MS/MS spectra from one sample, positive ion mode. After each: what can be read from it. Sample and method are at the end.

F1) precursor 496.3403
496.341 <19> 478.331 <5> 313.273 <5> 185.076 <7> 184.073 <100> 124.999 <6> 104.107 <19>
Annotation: LPC 16:0, C24H50NO7P, [M+H]+; lysophosphatidylcholine by its class-specific fragments. Branching and the place of the chain on the backbone are not determined. Retention time: 7.0 min.
Fragment ions: 104.107 = C5H14NO+; 124.999 = C2H6O4P+; 184.073 = C5H15NO4P+; 313.273 = C19H37O3+; 478.331 = C24H49NO6P+ (loss of H2O); 496.341 = C24H51NO7P+ precursor

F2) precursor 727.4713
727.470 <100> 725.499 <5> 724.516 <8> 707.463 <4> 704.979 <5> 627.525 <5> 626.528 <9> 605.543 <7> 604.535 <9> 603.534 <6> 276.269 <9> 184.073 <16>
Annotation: Not annotated. Retention time: 10.2 min.

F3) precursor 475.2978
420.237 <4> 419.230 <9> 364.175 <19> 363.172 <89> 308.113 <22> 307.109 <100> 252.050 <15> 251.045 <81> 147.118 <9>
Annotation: Likely formula C28H43O4P ([M+H]+, ion C28H44O4P+). (p = 0.90). Retention time: 8.3 min.
Ranked candidates for C28H43O4P [M+H]+: bis(2,4-ditert-butylphenyl) hydrogen phosphate, CC(C)(C)c1ccc(OP(=O)(O)Oc2ccc(C(C)(C)C)cc2C(C)(C)C)c(C(C)(C)C)c1 0.30; bis(2,6-ditert-butylphenyl) hydrogen phosphate, CC(C)(C)c1cccc(C(C)(C)C)c1OP(=O)(O)Oc1c(C(C)(C)C)cccc1C(C)(C)C 0.07; CC(C)(C)CC(C)(C)c1ccc(OP(=O)(O)Oc2ccc(C(C)(C)CC(C)(C)C)cc2)cc1 0.04; bis(3,5-ditert-butylphenyl) hydrogen phosphate, CC(C)(C)c1cc(OP(=O)(O)Oc2cc(C(C)(C)C)cc(C(C)(C)C)c2)cc(C(C)(C)C)c1 0.03; other 0.56
Fragment ions: 147.118 = C11H15+; 251.045 = C12H12O4P+; 307.109 = C16H20O4P+; 363.172 = C20H28O4P+

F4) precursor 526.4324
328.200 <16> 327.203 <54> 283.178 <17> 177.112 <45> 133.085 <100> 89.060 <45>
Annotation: Likely formula C27H56O8 ([M+NH4]+, ion C27H60NO8+). Class: Organooxygen compounds. (p = 0.97). Retention time: 8.2 min.
Ranked candidates for C27H56O8 [M+NH4]+: CCCCCCCCCCCCCOCCOCCOCCOCCOCCOCCOCCO 0.19; CCCCCCCCCCCC(C)OCCOCCOCCOCCOCCOCCOCCO (in silico) 0.10; other 0.71

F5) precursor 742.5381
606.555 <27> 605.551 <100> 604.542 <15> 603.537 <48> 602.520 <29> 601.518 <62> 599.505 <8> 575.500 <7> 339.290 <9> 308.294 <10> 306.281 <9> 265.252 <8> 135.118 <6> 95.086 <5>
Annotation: Fragments are those of a phosphatidylethanolamine. Mass fits PE 36:3, C41H76NO8P, as [M+H]+. Retention time: 9.3 min.
Fragment ions: 95.086 = C7H11+; 135.118 = C10H15+; 265.252 = C18H33O+; 308.294 = C20H38NO+; 339.290 = C21H39O3+; 575.500 = C37H67O4+; 599.505 = C39H67O4+; 601.518 = C39H69O4+; 603.537 = C39H71O4+; 605.551 = C39H73O4+

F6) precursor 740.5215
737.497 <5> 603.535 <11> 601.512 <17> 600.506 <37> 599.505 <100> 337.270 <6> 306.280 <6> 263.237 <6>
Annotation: phosphatidylethanolamine; PE 36:4; C41H74NO8P; [M+H]+. Sum composition; the individual chains are not resolved. Retention time: 10.7 min.
Fragment ions: 263.237 = C18H31O+; 306.280 = C20H36NO+; 599.505 = C39H67O4+; 603.535 = C39H71O4+

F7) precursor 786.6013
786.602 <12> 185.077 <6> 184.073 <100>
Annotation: Lipid: PC 36:2 (C44H84NO8P, [M+H]+). Only the total of carbons and double bonds is known. Retention time: 10.4 min.
Fragment ions: 184.073 = C5H15NO4P+; 786.602 = C44H85NO8P+ precursor

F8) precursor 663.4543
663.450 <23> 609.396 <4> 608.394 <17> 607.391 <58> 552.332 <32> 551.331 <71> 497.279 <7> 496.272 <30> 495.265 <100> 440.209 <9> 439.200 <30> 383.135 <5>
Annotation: [M+H]+, C42H63O4P, CC(C)(C)c1ccc(OP(=O)(Oc2ccc(C(C)(C)C)cc2C(C)(C)C)Oc2ccc(C(C)(C)C)cc2C(C)(C)C)c(C(C)(C)C)c1, Tris(2,4-di-tert-butylphenyl)phosphate [level 2]. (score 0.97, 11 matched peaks). Retention time: 11.8 min.
Fragment ions: 439.200 = C26H32O4P+; 495.265 = C30H40O4P+; 496.272 = C30H41O4P+•; 497.279 = C30H42O4P+; 551.331 = C34H48O4P+; 607.391 = C38H56O4P+ (loss of C4H8); 663.450 = C42H64O4P+ precursor

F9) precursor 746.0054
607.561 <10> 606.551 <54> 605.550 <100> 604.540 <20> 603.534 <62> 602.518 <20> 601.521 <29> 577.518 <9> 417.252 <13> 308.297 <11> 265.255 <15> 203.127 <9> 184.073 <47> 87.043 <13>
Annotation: Not annotated. Retention time: 10.3 min.

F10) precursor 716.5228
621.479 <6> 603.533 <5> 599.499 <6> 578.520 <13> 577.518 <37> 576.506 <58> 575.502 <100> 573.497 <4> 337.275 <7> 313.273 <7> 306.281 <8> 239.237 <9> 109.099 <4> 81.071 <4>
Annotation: [M+H]+ of PE 34:2, C39H74NO8P (rule-based lipid annotation). Only the total of carbons and double bonds is known. Retention time: 9.5 min.
Fragment ions: 81.071 = C6H9+; 239.237 = C16H31O+; 313.273 = C19H37O3+; 337.275 = C21H37O3+; 573.497 = C34H70O4P+; 575.502 = C37H67O4+; 577.518 = C37H69O4+

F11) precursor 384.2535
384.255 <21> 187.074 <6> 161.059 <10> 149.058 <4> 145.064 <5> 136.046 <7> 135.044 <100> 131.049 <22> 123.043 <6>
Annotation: Neutral formula C24H33NO3 ([M+H]+); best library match guineensine, SMILES CC(C)CNC(=O)C=CC=CCCCCCCC=Cc1ccc2c(c1)OCO2. The spectrum does not place double bonds or branches. Retention time: 8.0 min.
Fragment ions: 123.043 = C7H7O2+; 131.049 = C9H7O+; 135.044 = C8H7O2+; 145.064 = C10H9O+; 161.059 = C10H9O2+; 187.074 = C12H11O2+; 384.255 = C24H34NO3+ precursor

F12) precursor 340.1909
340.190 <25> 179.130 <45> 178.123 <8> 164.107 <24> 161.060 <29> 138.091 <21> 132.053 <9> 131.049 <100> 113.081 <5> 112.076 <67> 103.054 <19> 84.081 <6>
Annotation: Ion formula C21H26NO3+; adduct and structure open. (p = 0.99). Retention time: 7.1 min.
Fragment ions: 84.081 = C5H10N+; 103.054 = C8H7+; 112.076 = C6H10NO+; 131.049 = C9H7O+; 138.091 = C8H12NO+; 161.060 = C10H9O2+; 164.107 = C10H14NO+; 178.123 = C11H16NO+; 179.130 = C11H17NO+•; 340.190 = C21H26NO3+ precursor

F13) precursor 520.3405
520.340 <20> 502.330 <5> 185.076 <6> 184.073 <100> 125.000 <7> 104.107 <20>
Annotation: lysophosphatidylcholine; LPC 18:2; C26H50NO7P; [M+H]+. Double-bond position and branching are not determined. Retention time: 6.8 min.
Fragment ions: 104.107 = C5H14NO+; 125.000 = C2H6O4P+; 184.073 = C5H15NO4P+; 502.330 = C26H49NO6P+ (loss of H2O); 520.340 = C26H51NO7P+ precursor

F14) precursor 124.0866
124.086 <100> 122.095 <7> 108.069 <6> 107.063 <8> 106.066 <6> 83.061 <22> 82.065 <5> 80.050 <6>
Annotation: Ion formula C6H10N3+; adduct and structure open. (p = 1.00). Retention time: 13.2 min.
Fragment ions: 80.050 = C5H6N+ (loss of CH4N2); 82.065 = C5H8N+ (loss of CH2N2); 83.061 = C4H7N2+ (loss of C2H3N); 108.069 = C6H8N2+•; 124.086 = C6H10N3+ precursor

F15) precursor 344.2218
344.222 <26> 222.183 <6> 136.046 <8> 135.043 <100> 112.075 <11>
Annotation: Piperolein B, C21H29NO3, [M+H]+, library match (level 2). SMILES C1CCCN(C(=O)CCCCCCC=Cc2ccc3c(c2)OCO3)C1. Retention time: 7.4 min.
Fragment ions: 112.075 = C6H10NO+ (piece *C(=O)N1CCCCC1); 135.043 = C8H7O2+; 344.222 = C21H30NO3+ precursor

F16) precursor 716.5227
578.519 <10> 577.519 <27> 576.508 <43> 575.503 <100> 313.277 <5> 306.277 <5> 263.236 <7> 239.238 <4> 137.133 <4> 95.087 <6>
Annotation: [M+H]+ of PE 34:2, C39H74NO8P (rule-based lipid annotation). Retention time: 9.0 min.
Fragment ions: 137.133 = C10H17+; 239.238 = C16H31O+; 263.236 = C18H31O+; 306.277 = C20H36NO+; 575.503 = C37H67O4+; 577.519 = C37H69O4+

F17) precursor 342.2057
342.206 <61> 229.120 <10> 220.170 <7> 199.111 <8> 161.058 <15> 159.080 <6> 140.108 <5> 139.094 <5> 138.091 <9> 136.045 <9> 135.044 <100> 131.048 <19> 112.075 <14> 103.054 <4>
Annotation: Level 3: C21H27NO3 | [M+H]+ | Pipernonaline or isomer | O=C(C=CCCCCC=Cc1ccc2c(c1)OCO2)N1CCCCC1. Retention time: 7.2 min.
Fragment ions: 103.054 = C8H7+; 112.075 = C6H10NO+; 131.048 = C9H7O+; 135.044 = C8H7O2+; 138.091 = C8H12NO+; 159.080 = C11H11O+; 161.058 = C10H9O2+; 199.111 = C14H15O+; 220.170 = C14H22NO+; 342.206 = C21H28NO3+ precursor

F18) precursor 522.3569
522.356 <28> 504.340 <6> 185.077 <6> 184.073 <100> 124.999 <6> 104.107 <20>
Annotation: [M+H]+ of LPC 18:1, C26H52NO7P (rule-based lipid annotation). Double-bond position and branching are not determined. Retention time: 7.2 min.
Fragment ions: 104.107 = C5H14NO+; 124.999 = C2H6O4P+; 184.073 = C5H15NO4P+; 522.356 = C26H53NO7P+ precursor

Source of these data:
Source given for the study: food metagenome
Mass spectrometer: maXis
Preparation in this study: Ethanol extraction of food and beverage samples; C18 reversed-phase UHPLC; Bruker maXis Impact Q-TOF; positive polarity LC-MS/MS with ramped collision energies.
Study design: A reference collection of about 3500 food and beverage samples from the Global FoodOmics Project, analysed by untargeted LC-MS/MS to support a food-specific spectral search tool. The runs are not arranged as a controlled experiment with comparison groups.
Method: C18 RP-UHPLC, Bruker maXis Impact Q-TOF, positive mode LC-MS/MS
Extract: ethanol
Material: food and beverage
Dataset: Global Foodomics dataset 3500
Repository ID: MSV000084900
